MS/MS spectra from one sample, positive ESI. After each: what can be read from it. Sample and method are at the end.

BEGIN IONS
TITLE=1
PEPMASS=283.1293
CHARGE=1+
81.0355 90
84.0449 186 C4H6NO+
84.0803 229 C5H10N+
84.9597 72
86.0600 146 C4H8NO+
86.0965 109 C5H12N+
98.0595 79 C5H8NO+
107.0490 166 C7H7O+
110.0704 334
111.0956 66
112.0850 113
113.0700 83 C5H9N2O+
116.0713 217 C5H10NO2+
119.0496 133 C8H7O+
120.0819 183
123.0454 385
126.0916 85 C7H12NO+
127.0861 176 C6H11N2O+
129.1037 139
136.0758 999 C8H10NO+
141.1046 261
147.0836 84
148.0826 78
151.9848 68
152.0580 98
155.0797 112
162.0542 120 C9H8NO2+
165.0560 554
181.1044 101
182.0818 425 C9H12NO3+
193.9302 94
199.0844 66
213.1202 270
226.0267 66
232.0838 73
237.0964 83
END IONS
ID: Ion C13H19N2O5+, likely [M+H]+ of C13H18N2O5; structure open. Likely class: Carboxylic acids and derivatives. Confidence 0.92. RT 1.0 min.
Ranked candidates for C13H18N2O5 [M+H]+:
Thr-Tyr, CC(O)C(N)C(=O)NC(Cc1ccc(O)cc1)C(=O)O (0.22)
NC(CCO)C(=O)NC(Cc1ccc(O)cc1)C(=O)O (in silico) (0.03)
something else (0.75)

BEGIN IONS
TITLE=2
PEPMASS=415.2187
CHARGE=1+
84.0805 72 C5H10N+
86.0595 84 C4H8NO+
86.0957 319 C5H12N+
87.0997 75
110.0675 45
116.0698 214 C5H10NO2+
125.0715 97 C6H9N2O+
129.1013 79 C6H13N2O+
130.0515 70
130.1040 56
132.1024 999 C6H14NO2+
133.1064 131
143.0843 99
143.1176 809 C7H15N2O+
144.1435 51
155.0816 46 C7H11N2O2+
169.1322 53
171.0826 78
171.1159 116 C13H15+
172.1189 56
189.1224 584 C8H17N2O3+
190.1224 46 C12H16NO+
191.0482 49
198.1334 55
205.0843 54
208.1089 53 C10H14N3O2+
212.1035 78 C9H14N3O3+
226.1139 54
227.1019 354 C10H15N2O4+
229.1553 157 C11H21N2O3+
230.1624 51
288.1572 66
304.1780 57
309.1718 47
343.1101 48
384.2393 53
END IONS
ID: Ion C18H31N4O7+, likely [M+H]+ of C18H30N4O7; structure open. Confidence 0.92. RT 1.3 min.

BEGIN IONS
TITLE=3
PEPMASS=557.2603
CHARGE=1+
84.0810 55 C5H10N+
91.0390 45 C3H7O3+
102.0544 66 C4H8NO2+
114.0553 95 C5H8NO2+
116.0711 906 C5H10NO2+
117.0715 74
120.0798 82 C8H10N+
132.0694 174
136.0761 999 C8H10NO+
142.0515 60
145.0961 42 C6H13N2O2+
147.0421 133 C7H5N3O+•
156.0787 68
171.0772 113 C7H11N2O3+
176.1284 43 C8H18NO3+
185.0996 43
186.1251 91
208.0162 40
211.1080 60 C10H15N2O3+
213.0860 58 C9H13N2O4+
214.1153 108
231.1464 41
234.1098 63
262.1089 83 C14H16NO4+
276.1117 68 C17H14N3O+
279.1361 854 C17H17N3O+•
280.1356 108
304.1119 69 C23H14N+
356.1297 40
359.1878 60
381.0233 43
387.1913 41 C21H27N2O5+
445.0417 42
493.1509 41
517.3096 52
537.1804 40
END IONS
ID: The ion is C28H37N4O8+. Likely class: Carboxylic acids and derivatives. Confidence 0.99. RT 1.6 min.

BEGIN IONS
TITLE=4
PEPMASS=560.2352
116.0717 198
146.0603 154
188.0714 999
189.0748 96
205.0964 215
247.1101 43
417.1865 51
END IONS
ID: No confident match or formula. RT 2.0 min.

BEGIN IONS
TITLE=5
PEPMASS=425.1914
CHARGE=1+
84.0805 65 C5H10N+
86.0597 56 C4H8NO+
86.0970 117 C5H12N+
114.0548 77 C5H8NO2+
116.0708 412 C5H10NO2+
120.0810 245 C8H10N+
128.0685 71
129.1019 127 C6H13N2O+
132.0798 97 C9H10N+
155.0801 91
162.0908 71 C10H12NO+
171.0784 130
183.1498 111 C10H19N2O+
198.0925 186 C13H12NO+
199.0970 77
210.0924 57 C14H12NO+
211.1443 62 C11H19N2O2+
214.1205 60
217.1187 258 C9H17N2O4+
228.1010 80 C14H14NO2+
242.1062 71
244.0974 55 C14H14NO3+
246.1123 178 C14H16NO3+
247.1169 53
263.1396 221 C14H19N2O3+
264.1237 999 C14H18NO4+
265.1281 235
282.1338 76 C14H20NO5+
292.1166 53 C15H18NO5+
314.1713 132 C16H26O6+•
341.1499 859 C19H21N2O4+ (loss of CH8O4)
342.1513 119
371.1614 76 C20H23N2O5+ (loss of 3 H2O)
389.1708 685 C20H25N2O6+ (loss of 2 H2O)
390.1718 165
407.1814 114 C20H27N2O7+ (loss of H2O)
END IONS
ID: Ion C20H29N2O8+, likely [M+H]+ of C20H28N2O8; structure open. Likely class: Carboxylic acids and derivatives. Confidence 0.96. RT 2.4 min.
Ranked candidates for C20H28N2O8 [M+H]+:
O=C(CNC(Cc1ccccc1)C(=O)N1CCCC1C(=O)O)C(O)C(O)C(O)CO (in silico) (0.19)
O=C(O)C1CCCN1C(=O)C(Cc1ccccc1)NCC1(O)OC(CO)C(O)C1O (in silico) (0.04)
something else (0.77)

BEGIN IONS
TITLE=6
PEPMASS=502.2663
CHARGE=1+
84.0442 42 C4H6NO+
84.0812 275 C5H10N+
86.0967 72 C5H12N+
116.0707 578 C5H10NO2+
120.0812 559 C8H10N+
129.1024 999 C6H13N2O+
130.1061 84
139.0867 83 C7H11N2O+
171.0779 46
171.1488 66 C9H19N2O+
186.1290 58
199.1452 57 C10H19N2O2+
222.1240 253 C11H16N3O2+
230.1404 51 C12H16N5+
231.1491 108 C14H19N2O+
240.1347 598 C11H18N3O3+
241.1363 139
256.1660 42 C12H22N3O3+
258.1611 63 C15H20N3O+
263.1384 244 C14H19N2O3+
304.1666 189 C16H22N3O3+
359.2079 212 C19H27N4O3+
369.1931 312 C20H25N4O3+
370.1958 81
387.2027 519 C20H27N4O4+
388.2044 124
502.2680 50 C25H36N5O6+ (precursor)
END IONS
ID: Ion C25H36N5O6+, likely [M+H]+ of C25H35N5O6; structure open. Confidence 0.93. RT 2.5 min.
Ranked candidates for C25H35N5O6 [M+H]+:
NCCCCC(NC(=O)C1CCC(=O)N1)C(=O)NC(Cc1ccccc1)C(=O)N1CCCC1C(=O)O (in silico) (0.20)
something else (0.80)

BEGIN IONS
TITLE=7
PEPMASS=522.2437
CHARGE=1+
86.0595 81 C4H8NO+
86.0966 101 C5H12N+
116.0707 102 C5H10NO2+
120.0806 224 C8H10N+
132.0815 80 C9H10N+
171.0761 56 C7H11N2O3+
198.0921 242 C13H12NO+
210.0923 126 C14H12NO+
211.0961 87 C11H15O4+
213.1243 691 C10H17N2O3+
214.1279 113
217.1312 70
228.1020 272 C14H14NO2+
229.1052 75
239.1033 66 C11H15N2O4+
246.1138 296 C14H16NO3+
247.1135 56
264.1234 724 C14H18NO4+
265.1250 143
282.1353 98
295.1438 330 C18H19N2O2+
296.1494 86
297.1598 58 C18H21N2O2+
323.1384 88
325.1555 189 C19H21N2O3+
339.1598 75 C21H23O4+
343.1659 999 C19H23N2O4+
344.1684 217
361.1735 64
371.1622 126
438.2024 252 C24H28N3O5+ (loss of CH8O4)
439.2166 74
468.2156 126 C25H30N3O6+ (loss of 3 H2O)
469.2159 55 C22H33N2O9+ (loss of C3H3N)
486.2250 234 C25H32N3O7+ (loss of 2 H2O)
487.2234 100
END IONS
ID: Ion C25H36N3O9+, likely [M+H]+ of C25H35N3O9; structure open. Likely class: Carboxylic acids and derivatives. Confidence 0.91. RT 2.5 min.
Ranked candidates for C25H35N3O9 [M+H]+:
O=C(CNC(Cc1ccccc1)C(=O)N1CCCC1C(=O)N1CCCC1C(=O)O)C(O)C(O)C(O)CO (in silico) (0.14)
O=C(O)C1CCCN1C(=O)C1CCCN1C(=O)C(Cc1ccccc1)NCC1(O)OC(CO)C(O)C1O (in silico) (0.04)
something else (0.82)

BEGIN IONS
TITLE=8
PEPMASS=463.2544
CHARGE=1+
84.0780 40
86.0969 215 C5H12N+
87.0538 80
110.0736 53
116.0700 252 C5H10NO2+
120.0801 183 C8H10N+
162.0942 48
207.1130 999 C11H15N2O2+
208.1145 159
229.1545 107 C11H21N2O3+
235.1092 314 C15H13N3+•
236.1139 130
249.1284 50 C18H17O+
362.1868 54 C22H24N3O2+
END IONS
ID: Ion C23H35N4O6+, likely [M+H]+ of C23H34N4O6; structure open. Likely class: Polypeptides. Confidence 0.94. RT 2.7 min.
Ranked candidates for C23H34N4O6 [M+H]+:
CCC(C)C(NC(=O)C(Cc1ccccc1)NC(=O)C(N)CO)C(=O)N1CCCC1C(=O)O (in silico) (0.07)
CC(C)CC(NC(=O)C(Cc1ccccc1)NC(=O)C(N)CO)C(=O)N1CCCC1C(=O)O (in silico) (0.07)
something else (0.86)

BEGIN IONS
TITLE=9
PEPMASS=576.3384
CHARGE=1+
86.0596 58 C4H8NO+
86.0972 208 C5H12N+
103.0551 51 C8H7+
116.0684 141
120.0813 999 C8H10N+
121.0828 136
173.1249 78
183.1104 100 C7H13N5O+•
201.1231 123 C9H17N2O3+
207.1131 119 C11H15N2O2+
229.1554 148 C11H21N2O3+
230.1547 47 C15H20NO+
233.1617 127 C9H21N4O3+
234.1583 47
285.1634 52 C22H21+
302.1857 55 C17H24N3O2+
320.1957 65 C17H26N3O3+
330.1807 475 C18H24N3O3+
331.1843 87
348.1917 152 C18H26N3O4+
349.1933 54
395.2274 41 C19H31N4O5+
433.2800 61 C23H37N4O4+
462.2854 49
END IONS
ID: Ion C29H46N5O7+, likely [M+H]+ of C29H45N5O7; structure open. Likely class: Polypeptides. Confidence 0.96. RT 3.0 min.
Ranked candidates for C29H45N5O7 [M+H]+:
CCC(C)C(NC(=O)C(CC(C)C)NC(=O)C(CO)NC(=O)C(N)Cc1ccccc1)C(=O)N1CCCC1C(=O)O (in silico) (0.06)
CCC(C)C(NC(=O)C(N)Cc1ccccc1)C(=O)NC(CO)C(=O)NC(C(=O)N1CCCC1C(=O)O)C(C)CC (in silico) (0.04)
something else (0.90)

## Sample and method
Source: Bacteroides dorei
MS platform: maXis
Preparation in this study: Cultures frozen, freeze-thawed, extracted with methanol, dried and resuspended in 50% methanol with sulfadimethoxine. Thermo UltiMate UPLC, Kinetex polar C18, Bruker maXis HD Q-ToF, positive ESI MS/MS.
Sample: method: polar C18 reverse phase, positive ESI, maXis Q-ToF; material: bacterial culture; strain: Bacteroides dorei CL03T12C01; extract: methanol; medium: reinforced clostridial medium with bile salts; time: 72 h anaerobic incubation
Dataset: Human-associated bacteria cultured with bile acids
